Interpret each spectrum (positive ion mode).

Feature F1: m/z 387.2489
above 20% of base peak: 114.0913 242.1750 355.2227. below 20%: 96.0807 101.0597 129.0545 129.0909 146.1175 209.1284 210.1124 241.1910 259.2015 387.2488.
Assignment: C19H35N2O6+; most likely C19H34N2O6 as [M+H]+. No structure assigned. Likely class: Fatty Acyls. (p = 0.98). It comes off at 244 s.
Candidates for C19H34N2O6 [M+H]+, with the chance of each: COC(=O)CCCCCNC(=O)CCCCCNC(=O)CCCCC(=O)O (in silico) (0.16); none of these (0.84)
Assigned peaks: 96.0807: C6H10N+; 101.0597: C5H9O2+; 114.0913: C6H12NO+; 129.0545: C6H9O3+; 129.0909: C7H13O2+; 146.1175: C7H16NO2+; 241.1910: C13H25N2O2+; 242.1750: C13H24NO3+; 259.2015: C13H27N2O3+; 355.2227: C18H31N2O5+ (loss of CH4O); 387.2488: C19H35N2O6+ (precursor)

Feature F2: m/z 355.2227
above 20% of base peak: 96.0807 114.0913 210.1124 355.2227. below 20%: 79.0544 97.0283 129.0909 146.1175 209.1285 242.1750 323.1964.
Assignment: Composition C18H31N2O5+; not identified further. (p = 0.96). It comes off at 244 s.
Assigned peaks: 96.0807: C6H10N+; 97.0283: C5H5O2+; 114.0913: C6H12NO+; 129.0909: C7H13O2+; 146.1175: C7H16NO2+; 209.1285: C11H17N2O2+; 210.1124: C11H16NO3+; 242.1750: C13H24NO3+; 323.1964: C17H27N2O4+ (loss of CH4O); 355.2227: C18H31N2O5+ (precursor)

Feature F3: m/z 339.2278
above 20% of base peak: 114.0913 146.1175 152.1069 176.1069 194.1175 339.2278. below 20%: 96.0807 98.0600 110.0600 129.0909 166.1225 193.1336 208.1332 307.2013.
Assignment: Composition C18H31N2O4+; not identified further. (p = 0.99). It comes off at 245 s.
Assigned peaks: 96.0807: C6H10N+; 98.0600: C5H8NO+; 110.0600: C6H8NO+; 114.0913: C6H12NO+; 129.0909: C7H13O2+; 146.1175: C7H16NO2+; 152.1069: C9H14NO+; 166.1225: C10H16NO+; 176.1069: C11H14NO+; 193.1336: C11H17N2O+; 194.1175: C11H16NO2+; 208.1332: C12H18NO2+; 339.2278: C18H31N2O4+ (precursor)

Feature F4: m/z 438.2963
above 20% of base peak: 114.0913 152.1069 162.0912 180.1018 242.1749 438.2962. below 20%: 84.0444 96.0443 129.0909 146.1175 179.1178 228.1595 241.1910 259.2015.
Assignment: Level 4: C23H39N3O5 | [M+H]+. It comes off at 246 s.
Assigned peaks: 84.0444: C4H6NO+; 96.0443: C5H6NO+; 114.0913: C6H12NO+; 129.0909: C7H13O2+; 146.1175: C7H16NO2+; 152.1069: C9H14NO+; 162.0912: C10H12NO+; 179.1178: C10H15N2O+; 180.1018: C10H14NO2+; 228.1595: C12H22NO3+; 241.1910: C13H25N2O2+; 242.1749: C13H24NO3+; 259.2015: C13H27N2O3+; 438.2962: C23H40N3O5+ (precursor)

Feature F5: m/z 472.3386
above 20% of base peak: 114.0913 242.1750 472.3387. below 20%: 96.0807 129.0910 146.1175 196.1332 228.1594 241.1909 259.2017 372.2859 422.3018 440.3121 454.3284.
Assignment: C24H46N3O6+; most likely C24H45N3O6 as [M+H]+. No structure assigned. (p = 0.95). It comes off at 248 s.
Assigned peaks: 96.0807: C6H10N+; 114.0913: C6H12NO+; 129.0910: C7H13O2+; 146.1175: C7H16NO2+; 196.1332: C11H18NO2+; 228.1594: C12H22NO3+; 241.1909: C13H25N2O2+; 242.1750: C13H24NO3+; 259.2017: C13H27N2O3+; 372.2859: C19H38N3O4+; 422.3018: C23H40N3O4+ (loss of CH6O2); 440.3121: C23H42N3O5+ (loss of CH4O); 454.3284: C24H44N3O5+ (loss of H2O); 472.3387: C24H46N3O6+ (precursor)

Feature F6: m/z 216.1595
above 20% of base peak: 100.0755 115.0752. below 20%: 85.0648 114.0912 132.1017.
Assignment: C11H22NO3+; most likely C11H21NO3 as [M+H]+. No structure assigned. (p = 0.99). It comes off at 249 s.
Assigned peaks: 100.0755: C5H10NO+; 114.0912: C6H12NO+; 115.0752: C6H11O2+; 132.1017: C6H14NO2+ (loss of C5H8O)

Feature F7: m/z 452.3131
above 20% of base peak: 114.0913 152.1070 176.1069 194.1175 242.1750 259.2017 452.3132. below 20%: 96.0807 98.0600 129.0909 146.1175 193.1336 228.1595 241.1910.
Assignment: C24H42N3O5+; most likely C24H41N3O5 as [M+H]+. No structure assigned. (p = 0.92). It comes off at 249 s.
Assigned peaks: 96.0807: C6H10N+; 98.0600: C5H8NO+; 114.0913: C6H12NO+; 129.0909: C7H13O2+; 146.1175: C7H16NO2+; 152.1070: C9H14NO+; 176.1069: C11H14NO+; 193.1336: C11H17N2O+; 194.1175: C11H16NO2+; 228.1595: C12H22NO3+; 241.1910: C13H25N2O2+; 242.1750: C13H24NO3+; 259.2017: C13H27N2O3+; 452.3132: C24H42N3O5+ (precursor)

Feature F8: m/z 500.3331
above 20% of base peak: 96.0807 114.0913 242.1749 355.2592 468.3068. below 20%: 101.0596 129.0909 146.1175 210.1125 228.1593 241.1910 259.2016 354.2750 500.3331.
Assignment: C25H46N3O7+; most likely C25H45N3O7 as [M+H]+. No structure assigned. Likely class: Fatty Acyls. (p = 0.98). It comes off at 249 s.
Assigned peaks: 96.0807: C6H10N+; 101.0596: C5H9O2+; 114.0913: C6H12NO+; 129.0909: C7H13O2+; 146.1175: C7H16NO2+; 210.1125: C11H16NO3+; 228.1593: C12H22NO3+; 241.1910: C13H25N2O2+; 242.1749: C13H24NO3+; 259.2016: C13H27N2O3+; 354.2750: C19H36N3O3+; 355.2592: C19H35N2O4+; 468.3068: C24H42N3O6+ (loss of CH4O); 500.3331: C25H46N3O7+ (precursor)

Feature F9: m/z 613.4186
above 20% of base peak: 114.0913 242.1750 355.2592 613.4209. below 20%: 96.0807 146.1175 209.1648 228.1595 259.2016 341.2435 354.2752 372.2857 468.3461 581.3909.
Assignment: C31H57N4O8+; most likely C31H56N4O8 as [M+H]+. No structure assigned. Likely class: Fatty Acyls. (p = 0.97). It comes off at 250 s.
Assigned peaks: 96.0807: C6H10N+; 114.0913: C6H12NO+; 146.1175: C7H16NO2+; 209.1648: C12H21N2O+; 228.1595: C12H22NO3+; 242.1750: C13H24NO3+; 259.2016: C13H27N2O3+; 341.2435: C18H33N2O4+; 354.2752: C19H36N3O3+; 355.2592: C19H35N2O4+; 372.2857: C19H38N3O4+; 468.3461: C30H46NO3+; 581.3909: C30H53N4O7+ (loss of CH4O); 613.4209: C31H57N4O8+ (precursor)

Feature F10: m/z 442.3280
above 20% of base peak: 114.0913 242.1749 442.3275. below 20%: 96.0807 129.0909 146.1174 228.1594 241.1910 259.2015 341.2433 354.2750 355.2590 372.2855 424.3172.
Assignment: C23H44N3O5+; most likely C23H43N3O5 as [M+H]+. No structure assigned. Likely class: Fatty Acyls. (p = 0.96). It comes off at 251 s.
Candidates for C23H43N3O5 [M+H]+, with the chance of each: CCCC(=O)NCCCCCC(=O)NCCCCCC(=O)NCCCCCC(=O)OC (in silico) (0.11); none of these (0.89)
Assigned peaks: 96.0807: C6H10N+; 114.0913: C6H12NO+; 129.0909: C7H13O2+; 146.1174: C7H16NO2+; 228.1594: C12H22NO3+; 241.1910: C13H25N2O2+; 242.1749: C13H24NO3+; 259.2015: C13H27N2O3+; 341.2433: C18H33N2O4+; 354.2750: C19H36N3O3+ (loss of C4H8O2); 355.2590: C19H35N2O4+ (loss of C4H9NO); 372.2855: C19H38N3O4+ (loss of C4H6O); 424.3172: C23H42N3O4+ (loss of H2O); 442.3275: C23H44N3O5+ (precursor)

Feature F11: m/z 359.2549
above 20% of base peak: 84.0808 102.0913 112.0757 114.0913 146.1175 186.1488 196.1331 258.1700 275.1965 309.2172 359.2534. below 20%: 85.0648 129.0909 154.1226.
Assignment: C18H35N2O5+; most likely C18H34N2O5 as [M+H]+. No structure assigned. (p = 0.89). It comes off at 251 s.
Assigned peaks: 84.0808: C5H10N+; 85.0648: C5H9O+; 102.0913: C5H12NO+; 112.0757: C6H10NO+; 114.0913: C6H12NO+; 129.0909: C7H13O2+; 146.1175: C7H16NO2+; 154.1226: C9H16NO+; 186.1488: C10H20NO2+; 196.1331: C11H18NO2+; 258.1700: C13H24NO4+; 275.1965: C13H27N2O4+ (loss of C5H8O); 309.2172: C17H29N2O3+ (loss of CH6O2); 359.2534: C18H35N2O5+ (precursor)

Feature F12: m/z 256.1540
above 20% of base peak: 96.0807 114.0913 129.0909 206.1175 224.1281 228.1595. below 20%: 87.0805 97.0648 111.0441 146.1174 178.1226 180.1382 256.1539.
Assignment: Composition C13H22NO4+; not identified further. Likely class: Fatty Acyls. (p = 1.00). It comes off at 252 s.
Assigned peaks: 96.0807: C6H10N+; 97.0648: C6H9O+; 114.0913: C6H12NO+; 129.0909: C7H13O2+; 178.1226: C11H16NO+ (loss of C2H6O3); 180.1382: C11H18NO+ (loss of C2H4O3); 206.1175: C12H16NO2+ (loss of CH6O2); 224.1281: C12H18NO3+ (loss of CH4O); 228.1595: C12H22NO3+ (loss of CO); 256.1539: C13H22NO4+ (precursor)

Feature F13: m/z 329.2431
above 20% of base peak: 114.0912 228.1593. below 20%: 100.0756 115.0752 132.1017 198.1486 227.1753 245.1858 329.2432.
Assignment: C17H33N2O4+; most likely C17H32N2O4 as [M+H]+. No structure assigned. Likely class: Fatty Acyls. (p = 0.97). It comes off at 252 s.
Candidates for C17H32N2O4 [M+H]+, with the chance of each: CCCCC(=O)NCCCCCC(=O)NCCCCCC(=O)O (in silico) (0.10); CC(C)CC(=O)NCCCCCC(=O)NCCCCCC(=O)O (in silico) (0.05); none of these (0.85)
Assigned peaks: 100.0756: C5H10NO+; 114.0912: C6H12NO+; 115.0752: C6H11O2+; 132.1017: C6H14NO2+; 227.1753: C12H23N2O2+; 228.1593: C12H22NO3+; 245.1858: C12H25N2O3+ (loss of C5H8O); 329.2432: C17H33N2O4+ (precursor)

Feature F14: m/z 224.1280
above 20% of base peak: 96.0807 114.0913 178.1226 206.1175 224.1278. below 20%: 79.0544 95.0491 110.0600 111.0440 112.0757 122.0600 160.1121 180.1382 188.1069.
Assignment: Composition C12H18NO3+; not identified further. (p = 1.00). It comes off at 252 s.
Assigned peaks: 95.0491: C6H7O+; 96.0807: C6H10N+; 110.0600: C6H8NO+; 114.0913: C6H12NO+; 160.1121: C11H14N+ (loss of CH2O2 + H2O); 178.1226: C11H16NO+ (loss of CH2O2); 180.1382: C11H18NO+ (loss of CO2); 206.1175: C12H16NO2+ (loss of H2O); 224.1278: C12H18NO3+ (precursor)

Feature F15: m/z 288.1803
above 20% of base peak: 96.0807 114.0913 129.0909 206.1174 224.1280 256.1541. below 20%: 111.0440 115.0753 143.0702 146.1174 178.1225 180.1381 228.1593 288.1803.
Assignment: C14H26NO5+; most likely C14H25NO5 as [M+H]+. No structure assigned. Likely class: Fatty Acyls. (p = 1.00). It comes off at 253 s.
Candidates for C14H25NO5 [M+H]+, with the chance of each: COC(=O)CCCCCNC(=O)CCCCCC(=O)O (in silico) (0.10); COC(=O)CCCCCNC(=O)CCCCC(=O)OC (in silico) (0.05); none of these (0.85)
Assigned peaks: 96.0807: C6H10N+; 111.0440: C6H7O2+; 114.0913: C6H12NO+; 115.0753: C6H11O2+; 129.0909: C7H13O2+; 143.0702: C7H11O3+; 146.1174: C7H16NO2+; 178.1225: C11H16NO+; 180.1381: C11H18NO+; 206.1174: C12H16NO2+ (loss of C2H10O3); 224.1280: C12H18NO3+ (loss of C2H8O2); 228.1593: C12H22NO3+ (loss of C2H4O2); 256.1541: C13H22NO4+ (loss of CH4O); 288.1803: C14H26NO5+ (precursor)

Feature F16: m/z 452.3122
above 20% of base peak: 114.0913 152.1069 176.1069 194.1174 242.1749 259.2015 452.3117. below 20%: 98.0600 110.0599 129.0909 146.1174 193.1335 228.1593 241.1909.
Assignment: C24H42N3O5+; most likely C24H41N3O5 as [M+H]+. No structure assigned. (p = 0.93). It comes off at 255 s.
Assigned peaks: 98.0600: C5H8NO+; 110.0599: C6H8NO+; 114.0913: C6H12NO+; 129.0909: C7H13O2+; 146.1174: C7H16NO2+; 152.1069: C9H14NO+; 176.1069: C11H14NO+; 193.1335: C11H17N2O+; 194.1174: C11H16NO2+; 228.1593: C12H22NO3+; 241.1909: C13H25N2O2+; 242.1749: C13H24NO3+; 259.2015: C13H27N2O3+; 452.3117: C24H42N3O5+ (precursor)

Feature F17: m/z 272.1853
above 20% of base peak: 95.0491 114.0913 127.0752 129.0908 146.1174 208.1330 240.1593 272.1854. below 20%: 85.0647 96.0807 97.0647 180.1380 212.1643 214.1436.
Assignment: C14H26NO4+; most likely C14H25NO4 as [M+H]+. No structure assigned. Likely class: Fatty Acyls. (p = 0.86). It comes off at 256 s.
Assigned peaks: 95.0491: C6H7O+; 96.0807: C6H10N+; 114.0913: C6H12NO+; 127.0752: C7H11O2+; 129.0908: C7H13O2+; 146.1174: C7H16NO2+; 208.1330: C12H18NO2+ (loss of C2H8O2); 212.1643: C12H22NO2+ (loss of C2H4O2); 214.1436: C11H20NO3+ (loss of C3H6O); 240.1593: C13H22NO3+ (loss of CH4O); 272.1854: C14H26NO4+ (precursor)

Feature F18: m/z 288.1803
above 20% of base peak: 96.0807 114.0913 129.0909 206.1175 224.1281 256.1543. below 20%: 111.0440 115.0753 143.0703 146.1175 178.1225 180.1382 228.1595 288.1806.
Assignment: C14H26NO5+; most likely C14H25NO5 as [M+H]+. No structure assigned. (p = 1.00). It comes off at 258 s.
Candidates for C14H25NO5 [M+H]+, with the chance of each: COC(=O)CCCCCNC(=O)CCCCCC(=O)O (in silico) (0.10); COC(=O)CCCCCNC(=O)CCCCC(=O)OC (in silico) (0.05); none of these (0.85)
Assigned peaks: 96.0807: C6H10N+; 111.0440: C6H7O2+; 114.0913: C6H12NO+; 115.0753: C6H11O2+; 129.0909: C7H13O2+; 146.1175: C7H16NO2+; 178.1225: C11H16NO+; 180.1382: C11H18NO+; 206.1175: C12H16NO2+ (loss of C2H10O3); 224.1281: C12H18NO3+ (loss of C2H8O2); 228.1595: C12H22NO3+ (loss of C2H4O2); 256.1543: C13H22NO4+ (loss of CH4O); 288.1806: C14H26NO5+ (precursor)

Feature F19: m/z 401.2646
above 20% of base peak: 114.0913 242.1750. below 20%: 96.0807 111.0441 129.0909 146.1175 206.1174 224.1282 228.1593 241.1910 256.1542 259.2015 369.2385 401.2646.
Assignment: Composition C20H37N2O6+; not identified further. (p = 1.00). It comes off at 260 s.
Assigned peaks: 96.0807: C6H10N+; 111.0441: C6H7O2+; 114.0913: C6H12NO+; 129.0909: C7H13O2+; 146.1175: C7H16NO2+; 206.1174: C12H16NO2+; 224.1282: C12H18NO3+; 241.1910: C13H25N2O2+; 242.1750: C13H24NO3+; 256.1542: C13H22NO4+; 259.2015: C13H27N2O3+; 369.2385: C19H33N2O5+ (loss of CH4O); 401.2646: C20H37N2O6+ (precursor)

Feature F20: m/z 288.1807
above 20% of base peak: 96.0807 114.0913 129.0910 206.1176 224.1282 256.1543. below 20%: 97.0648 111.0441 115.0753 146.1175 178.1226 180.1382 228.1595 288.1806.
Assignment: C14H26NO5+; most likely C14H25NO5 as [M+H]+. No structure assigned. Likely class: Fatty Acyls. (p = 1.00). It comes off at 264 s.
Candidates for C14H25NO5 [M+H]+, with the chance of each: COC(=O)CCCCCNC(=O)CCCCCC(=O)O (in silico) (0.10); COC(=O)CCCCCNC(=O)CCCCC(=O)OC (in silico) (0.05); none of these (0.85)
Assigned peaks: 96.0807: C6H10N+; 111.0441: C6H7O2+; 114.0913: C6H12NO+; 115.0753: C6H11O2+; 129.0910: C7H13O2+; 146.1175: C7H16NO2+; 178.1226: C11H16NO+; 180.1382: C11H18NO+; 206.1176: C12H16NO2+ (loss of C2H10O3); 224.1282: C12H18NO3+ (loss of C2H8O2); 228.1595: C12H22NO3+ (loss of C2H4O2); 256.1543: C13H22NO4+ (loss of CH4O); 288.1806: C14H26NO5+ (precursor)

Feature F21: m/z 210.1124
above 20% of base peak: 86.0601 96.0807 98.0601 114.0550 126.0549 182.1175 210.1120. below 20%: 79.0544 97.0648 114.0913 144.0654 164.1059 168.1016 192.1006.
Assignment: Composition C11H16NO3+; not identified further. (p = 1.00). It comes off at 265 s.
Assigned peaks: 79.0544: C6H7+; 86.0601: C4H8NO+; 96.0807: C6H10N+; 97.0648: C6H9O+; 98.0601: C5H8NO+; 114.0550: C5H8NO2+ (loss of C6H8O); 114.0913: C6H12NO+ (loss of C5H4O2); 126.0549: C6H8NO2+ (loss of C5H8O); 144.0654: C6H10NO3+ (loss of C5H6); 168.1016: C9H14NO2+ (loss of C2H2O); 182.1175: C10H16NO2+ (loss of CO); 210.1120: C11H16NO3+ (precursor)

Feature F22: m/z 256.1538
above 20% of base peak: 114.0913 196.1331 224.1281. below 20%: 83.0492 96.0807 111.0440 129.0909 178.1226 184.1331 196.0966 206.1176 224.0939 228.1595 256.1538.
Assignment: Composition C13H22NO4+; not identified further. Likely class: Fatty Acyls. (p = 1.00). It comes off at 266 s.
Assigned peaks: 83.0492: C5H7O+; 96.0807: C6H10N+; 114.0913: C6H12NO+; 129.0909: C7H13O2+; 178.1226: C11H16NO+ (loss of C2H6O3); 184.1331: C10H18NO2+ (loss of C3H4O2); 196.1331: C11H18NO2+ (loss of C2H4O2); 206.1176: C12H16NO2+ (loss of CH6O2); 224.1281: C12H18NO3+ (loss of CH4O); 228.1595: C12H22NO3+ (loss of CO); 256.1538: C13H22NO4+ (precursor)

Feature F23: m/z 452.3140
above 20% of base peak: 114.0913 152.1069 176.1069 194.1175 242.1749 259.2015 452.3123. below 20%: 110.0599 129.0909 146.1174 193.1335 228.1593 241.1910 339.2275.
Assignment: C24H42N3O5+; most likely C24H41N3O5 as [M+H]+. No structure assigned. (p = 0.93). It comes off at 267 s.
Assigned peaks: 110.0599: C6H8NO+; 114.0913: C6H12NO+; 129.0909: C7H13O2+; 146.1174: C7H16NO2+; 152.1069: C9H14NO+; 176.1069: C11H14NO+; 193.1335: C11H17N2O+; 194.1175: C11H16NO2+; 228.1593: C12H22NO3+; 241.1910: C13H25N2O2+; 242.1749: C13H24NO3+; 259.2015: C13H27N2O3+; 339.2275: C18H31N2O4+; 452.3123: C24H42N3O5+ (precursor)

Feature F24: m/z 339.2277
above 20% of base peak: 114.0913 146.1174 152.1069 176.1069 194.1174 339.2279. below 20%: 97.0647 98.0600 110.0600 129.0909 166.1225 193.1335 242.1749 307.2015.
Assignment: Composition C18H31N2O4+; not identified further. Likely class: Fatty Acyls. (p = 0.99). It comes off at 268 s.
Assigned peaks: 98.0600: C5H8NO+; 110.0600: C6H8NO+; 114.0913: C6H12NO+; 129.0909: C7H13O2+; 146.1174: C7H16NO2+; 152.1069: C9H14NO+; 166.1225: C10H16NO+; 176.1069: C11H14NO+; 193.1335: C11H17N2O+; 194.1174: C11H16NO2+; 339.2279: C18H31N2O4+ (precursor)

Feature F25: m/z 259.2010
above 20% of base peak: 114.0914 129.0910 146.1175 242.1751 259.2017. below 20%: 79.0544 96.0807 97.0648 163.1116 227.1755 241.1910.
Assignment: Composition C13H27N2O3+; not identified further. Likely class: Fatty Acyls. (p = 1.00) May be an in-source fragment of F23. It comes off at 269 s.
Assigned peaks: 96.0807: C6H10N+; 97.0648: C6H9O+; 114.0914: C6H12NO+; 129.0910: C7H13O2+; 146.1175: C7H16NO2+; 227.1755: C12H23N2O2+ (loss of CH4O); 241.1910: C13H25N2O2+ (loss of H2O); 242.1751: C13H24NO3+ (loss of NH3); 259.2017: C13H27N2O3+ (precursor)

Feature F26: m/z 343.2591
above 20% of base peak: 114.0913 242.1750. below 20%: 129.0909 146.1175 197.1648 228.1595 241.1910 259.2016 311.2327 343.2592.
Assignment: Composition C18H35N2O4+; not identified further. Likely class: Fatty Acyls. (p = 1.00). It comes off at 269 s.
Assigned peaks: 114.0913: C6H12NO+; 129.0909: C7H13O2+; 146.1175: C7H16NO2+; 241.1910: C13H25N2O2+; 242.1750: C13H24NO3+; 259.2016: C13H27N2O3+ (loss of C5H8O); 343.2592: C18H35N2O4+ (precursor)

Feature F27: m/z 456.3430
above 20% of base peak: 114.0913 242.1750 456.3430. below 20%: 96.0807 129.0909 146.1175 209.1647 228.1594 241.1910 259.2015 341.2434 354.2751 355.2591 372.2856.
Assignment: C24H46N3O5+; most likely C24H45N3O5 as [M+H]+. No structure assigned. Likely class: Fatty Acyls. (p = 0.98). It comes off at 270 s.
Assigned peaks: 96.0807: C6H10N+; 114.0913: C6H12NO+; 129.0909: C7H13O2+; 146.1175: C7H16NO2+; 209.1647: C12H21N2O+; 228.1594: C12H22NO3+; 241.1910: C13H25N2O2+; 242.1750: C13H24NO3+; 259.2015: C13H27N2O3+; 341.2434: C18H33N2O4+; 354.2751: C19H36N3O3+; 355.2591: C19H35N2O4+; 372.2856: C19H38N3O4+ (loss of C5H8O); 456.3430: C24H46N3O5+ (precursor)

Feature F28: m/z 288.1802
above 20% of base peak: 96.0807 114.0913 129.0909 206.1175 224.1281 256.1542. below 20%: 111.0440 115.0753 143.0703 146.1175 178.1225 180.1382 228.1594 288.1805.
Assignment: C14H26NO5+; most likely C14H25NO5 as [M+H]+. No structure assigned. Likely class: Fatty Acyls. (p = 1.00). It comes off at 270 s.
Candidates for C14H25NO5 [M+H]+, with the chance of each: COC(=O)CCCCCNC(=O)CCCCCC(=O)O (in silico) (0.10); COC(=O)CCCCCNC(=O)CCCCC(=O)OC (in silico) (0.05); none of these (0.85)
Assigned peaks: 96.0807: C6H10N+; 111.0440: C6H7O2+; 114.0913: C6H12NO+; 115.0753: C6H11O2+; 129.0909: C7H13O2+; 146.1175: C7H16NO2+; 178.1225: C11H16NO+; 180.1382: C11H18NO+; 206.1175: C12H16NO2+ (loss of C2H10O3); 224.1281: C12H18NO3+ (loss of C2H8O2); 228.1594: C12H22NO3+ (loss of C2H4O2); 256.1542: C13H22NO4+ (loss of CH4O); 288.1805: C14H26NO5+ (precursor)

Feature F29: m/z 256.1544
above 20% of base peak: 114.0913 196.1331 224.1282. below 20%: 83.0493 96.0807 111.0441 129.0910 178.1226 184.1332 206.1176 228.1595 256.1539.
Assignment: Composition C13H22NO4+; not identified further. (p = 0.99). It comes off at 272 s.
Assigned peaks: 83.0493: C5H7O+; 96.0807: C6H10N+; 114.0913: C6H12NO+; 178.1226: C11H16NO+ (loss of C2H6O3); 184.1332: C10H18NO2+ (loss of C3H4O2); 196.1331: C11H18NO2+ (loss of C2H4O2); 224.1282: C12H18NO3+ (loss of CH4O); 228.1595: C12H22NO3+ (loss of CO); 256.1539: C13H22NO4+ (precursor)

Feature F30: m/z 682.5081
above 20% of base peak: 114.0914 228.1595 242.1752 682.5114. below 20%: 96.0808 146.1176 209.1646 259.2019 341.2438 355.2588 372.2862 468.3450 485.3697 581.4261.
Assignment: C36H68N5O7+; most likely C36H67N5O7 as [M+H]+. No structure assigned. Likely class: Fatty Acyls. (p = 0.95). It comes off at 272 s.
Assigned peaks: 96.0808: C6H10N+; 114.0914: C6H12NO+; 146.1176: C7H16NO2+; 209.1646: C12H21N2O+; 228.1595: C12H22NO3+; 242.1752: C13H24NO3+; 259.2019: C13H27N2O3+; 341.2438: C18H33N2O4+; 355.2588: C19H35N2O4+; 372.2862: C19H38N3O4+; 485.3697: C25H49N4O5+; 581.4261: C31H57N4O6+; 682.5114: C36H68N5O7+ (precursor)

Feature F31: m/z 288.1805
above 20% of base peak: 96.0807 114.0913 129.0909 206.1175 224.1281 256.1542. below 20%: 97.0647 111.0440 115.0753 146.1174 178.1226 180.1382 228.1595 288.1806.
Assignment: C14H26NO5+; most likely C14H25NO5 as [M+H]+. No structure assigned. Likely class: Fatty Acyls. (p = 1.00). It comes off at 275 s.
Candidates for C14H25NO5 [M+H]+, with the chance of each: COC(=O)CCCCCNC(=O)CCCCCC(=O)O (in silico) (0.10); COC(=O)CCCCCNC(=O)CCCCC(=O)OC (in silico) (0.05); none of these (0.85)
Assigned peaks: 96.0807: C6H10N+; 111.0440: C6H7O2+; 114.0913: C6H12NO+; 115.0753: C6H11O2+; 129.0909: C7H13O2+; 146.1174: C7H16NO2+; 178.1226: C11H16NO+; 180.1382: C11H18NO+; 206.1175: C12H16NO2+ (loss of C2H10O3); 224.1281: C12H18NO3+ (loss of C2H8O2); 228.1595: C12H22NO3+ (loss of C2H4O2); 256.1542: C13H22NO4+ (loss of CH4O); 288.1806: C14H26NO5+ (precursor)

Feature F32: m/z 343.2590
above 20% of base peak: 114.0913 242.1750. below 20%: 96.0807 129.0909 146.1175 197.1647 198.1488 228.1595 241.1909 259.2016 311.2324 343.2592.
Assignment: C18H35N2O4+; most likely C18H34N2O4 as [M+H]+. No structure assigned. Likely class: Fatty Acyls. (p = 1.00). It comes off at 277 s.
Assigned peaks: 114.0913: C6H12NO+; 129.0909: C7H13O2+; 146.1175: C7H16NO2+; 228.1595: C12H22NO3+; 241.1909: C13H25N2O2+; 242.1750: C13H24NO3+; 259.2016: C13H27N2O3+ (loss of C5H8O); 343.2592: C18H35N2O4+ (precursor)

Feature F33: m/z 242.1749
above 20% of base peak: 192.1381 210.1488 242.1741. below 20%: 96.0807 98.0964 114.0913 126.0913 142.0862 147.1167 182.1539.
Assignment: Composition C13H24NO3+; not identified further. (p = 0.99). It comes off at 278 s.
Assigned peaks: 96.0807: C6H10N+; 98.0964: C6H12N+; 114.0913: C6H12NO+; 126.0913: C7H12NO+; 182.1539: C11H20NO+ (loss of C2H4O2); 192.1381: C12H18NO+ (loss of CH6O2); 210.1488: C12H20NO2+ (loss of CH4O); 242.1741: C13H24NO3+ (precursor)

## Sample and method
Source given for the study: environmental samples
Instrument: Q Exactive
Run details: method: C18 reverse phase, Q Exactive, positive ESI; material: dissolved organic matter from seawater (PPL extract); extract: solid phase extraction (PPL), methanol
Study: Lab ETNP 2017 and 2018
Accession: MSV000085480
